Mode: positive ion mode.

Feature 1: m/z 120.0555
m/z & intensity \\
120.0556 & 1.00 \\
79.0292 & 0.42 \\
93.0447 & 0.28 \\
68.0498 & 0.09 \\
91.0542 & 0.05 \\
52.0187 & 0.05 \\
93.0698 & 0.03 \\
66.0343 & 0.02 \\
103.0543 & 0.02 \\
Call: The ion is C6H6N3+. Estimated probability 1.00. tR 0.1 min.
Peaks:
52.0187 C3H2N+ (loss of C3H4N2)
66.0343 C4H4N+ (loss of C2H2N2)
79.0292 C4H3N2+ (loss of C2H3N)
93.0447 C5H5N2+ (loss of HCN)
120.0556 C6H6N3+ precursor

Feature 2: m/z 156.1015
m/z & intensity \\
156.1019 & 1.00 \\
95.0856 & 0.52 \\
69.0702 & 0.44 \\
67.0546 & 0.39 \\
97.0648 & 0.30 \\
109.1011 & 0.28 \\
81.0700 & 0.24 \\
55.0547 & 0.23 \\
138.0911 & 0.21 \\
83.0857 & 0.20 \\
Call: The ion is C8H14NO2+. Estimated probability 0.99. tR 0.1 min.
Peaks:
55.0547 C4H7+
67.0546 C5H7+ (loss of C3H7NO2)
69.0702 C5H9+ (loss of C3H5NO2)
81.0700 C6H9+ (loss of C2H5NO2)
83.0857 C6H11+ (loss of C2H3NO2)
95.0856 C7H11+ (loss of CH3NO2)
97.0648 C6H9O+ (loss of C2H5NO)
138.0911 C8H12NO+ (loss of H2O)
156.1019 C8H14NO2+ precursor

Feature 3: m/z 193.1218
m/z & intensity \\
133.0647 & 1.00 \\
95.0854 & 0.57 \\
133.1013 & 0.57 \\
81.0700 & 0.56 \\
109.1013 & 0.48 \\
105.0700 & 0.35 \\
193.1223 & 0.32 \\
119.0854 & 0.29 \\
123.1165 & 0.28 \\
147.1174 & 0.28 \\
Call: The ion is C12H17O2+. Estimated probability 0.99. tR 0.2 min.
Peaks:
81.0700 C6H9+
95.0854 C7H11+ (loss of C5H6O2)
105.0700 C8H9+ (loss of C4H8O2)
109.1013 C8H13+ (loss of C4H4O2)
119.0854 C9H11+ (loss of C3H6O2)
123.1165 C9H15+ (loss of C3H2O2)
133.0647 C9H9O+ (loss of C3H8O)
147.1174 C11H15+ (loss of CH2O2)
193.1223 C12H17O2+ precursor

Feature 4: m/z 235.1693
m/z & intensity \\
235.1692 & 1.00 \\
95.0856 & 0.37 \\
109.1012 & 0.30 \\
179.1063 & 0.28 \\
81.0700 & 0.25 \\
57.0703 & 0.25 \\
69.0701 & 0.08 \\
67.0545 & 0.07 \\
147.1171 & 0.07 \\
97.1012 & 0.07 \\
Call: C15H23O2+; most likely C15H22O2 as [M+H]+. No structure assigned. Estimated probability 0.86. tR 0.2 min.
Peaks:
57.0703 C4H9+
67.0545 C5H7+
69.0701 C5H9+
81.0700 C6H9+
95.0856 C7H11+
97.1012 C7H13+
109.1012 C8H13+
147.1171 C11H15+ (loss of C4H8O2)
179.1063 C11H15O2+ (loss of C4H8)
235.1692 C15H23O2+ precursor

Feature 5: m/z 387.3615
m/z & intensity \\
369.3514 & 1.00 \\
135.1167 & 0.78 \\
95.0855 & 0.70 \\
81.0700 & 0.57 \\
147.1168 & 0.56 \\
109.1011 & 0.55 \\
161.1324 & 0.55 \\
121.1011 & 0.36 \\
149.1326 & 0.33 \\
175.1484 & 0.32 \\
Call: C27H47O+; most likely C27H46O as [M+H]+. No structure assigned. Likely class: Steroids and steroid derivatives. Estimated probability 0.96. tR 0.2 min.
Candidates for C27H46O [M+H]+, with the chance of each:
0.17 Cholestan-3-One, CC(C)CCCC(C)C1CCC2C3CCC4CC(=O)CCC4(C)C3CCC12C
0.05 CC(C)CCCC(C)C1CCC2C3CCC4CC(O)CCC45CC35CCC12C
0.78 other
Peaks:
81.0700 C6H9+
95.0855 C7H11+
109.1011 C8H13+
147.1168 C11H15+
149.1326 C11H17+
161.1324 C12H17+
175.1484 C13H19+
369.3514 C27H45+ (loss of H2O)

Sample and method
Organism: Homo sapiens
MS platform: Q Exactive
Study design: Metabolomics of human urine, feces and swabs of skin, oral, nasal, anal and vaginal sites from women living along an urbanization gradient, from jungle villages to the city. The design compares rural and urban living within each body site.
Material: feces
Clinical group: healthy
Method: C18 positive ESI, Q Exactive
Extract: ethanol-water (9:1)
Project: Amerindians UrbanizationGradient
